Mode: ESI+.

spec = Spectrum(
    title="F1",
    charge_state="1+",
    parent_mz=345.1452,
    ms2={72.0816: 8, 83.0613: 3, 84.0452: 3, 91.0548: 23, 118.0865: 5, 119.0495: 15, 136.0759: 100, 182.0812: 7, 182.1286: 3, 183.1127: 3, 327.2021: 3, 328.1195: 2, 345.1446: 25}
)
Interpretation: Fragment formulas: 182.0812 C9H12NO3+, 136.0759 C8H10NO+, 119.0495 C8H7O+, 91.0548 C7H7+. Putatively Tyr-Tyr (C18H20N2O5, [M+H]+): NC(Cc1ccc(O)cc1)C(O)=NC(Cc1ccc(O)cc1)C(=O)O Isomers are not excluded. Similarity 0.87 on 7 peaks. Retention time: 1.0 min.

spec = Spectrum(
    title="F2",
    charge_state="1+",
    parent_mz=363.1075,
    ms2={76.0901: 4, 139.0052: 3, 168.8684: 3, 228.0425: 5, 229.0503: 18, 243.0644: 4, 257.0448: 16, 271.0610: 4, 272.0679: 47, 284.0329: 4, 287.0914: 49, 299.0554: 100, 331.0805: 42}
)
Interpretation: Fragment formulas: 299.0554 C16H11O6+, 287.0914 C16H15O5+, 229.0503 C13H9O4+. Formula C18H18O8, ion [M+H]+. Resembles methyl asterrate (COC(=O)c1cc(O)cc(OC)c1Oc1cc(C)cc(O)c1C(=O)OC) but not peak for peak; possibly an isomer. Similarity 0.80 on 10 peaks. Retention time: 3.4 min.

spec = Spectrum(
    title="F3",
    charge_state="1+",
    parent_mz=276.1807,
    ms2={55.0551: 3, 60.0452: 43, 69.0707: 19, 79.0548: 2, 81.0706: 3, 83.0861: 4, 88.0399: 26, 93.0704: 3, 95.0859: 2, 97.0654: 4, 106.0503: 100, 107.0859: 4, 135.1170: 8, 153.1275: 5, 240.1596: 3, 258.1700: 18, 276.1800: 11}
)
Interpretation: Level 2: 3-hydroxydecanoyl serine | C13H25NO5 | [M+H]+ | CCCCCCCC(O)CC(=O)NC(CO)C(=O)O No standard was run, so an isomer is possible. Retention time: 3.0 min.

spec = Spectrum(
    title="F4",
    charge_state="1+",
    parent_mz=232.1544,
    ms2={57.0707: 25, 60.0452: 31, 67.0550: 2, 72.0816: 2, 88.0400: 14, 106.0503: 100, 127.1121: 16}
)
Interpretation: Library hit: Ser-C8:0; C11H21NO4; [M+H]+; CCCCCCCC(=O)NC(CO)C(=O)O. Regioisomers cannot be ruled out by MS2. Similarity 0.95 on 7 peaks. Retention time: 2.8 min.

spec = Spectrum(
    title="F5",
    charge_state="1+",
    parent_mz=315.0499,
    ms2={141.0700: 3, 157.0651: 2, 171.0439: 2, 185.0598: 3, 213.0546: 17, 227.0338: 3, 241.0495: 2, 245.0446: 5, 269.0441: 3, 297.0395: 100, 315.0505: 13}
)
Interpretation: Neutral losses: H2O (water) to 297.0395. [M+H]+ of Endocrocin (C16H10O7); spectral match. Cc1cc2c(c(O)c1C(=O)O)C(=O)c1c(O)cc(O)cc1C2=O Stereochemistry is not determined. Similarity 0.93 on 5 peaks. Retention time: 2.9 min.

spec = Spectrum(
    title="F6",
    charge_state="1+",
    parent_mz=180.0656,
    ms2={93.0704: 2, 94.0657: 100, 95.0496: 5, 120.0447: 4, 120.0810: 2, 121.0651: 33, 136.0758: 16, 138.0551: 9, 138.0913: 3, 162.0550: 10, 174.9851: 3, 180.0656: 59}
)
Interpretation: The precursor loses H2O (water) to 162.0550, CO2 (carbon dioxide) to 136.0758. Level 3: C9H9NO3 | [M+H]+ | 4-Acetamidobenzoic acid or isomer | CC(=O)Nc1ccc(C(=O)O)cc1. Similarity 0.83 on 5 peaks. Retention time: 1.6 min.

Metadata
Organism: Penicillium glabrum
Mass spectrometer: Q Exactive Plus
Preparation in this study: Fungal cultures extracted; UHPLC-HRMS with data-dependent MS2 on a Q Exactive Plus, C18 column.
Method: UHPLC-HRMS ddMS2 C18 Q Exactive Plus
Dataset: environmental fungi dataset 01
MassIVE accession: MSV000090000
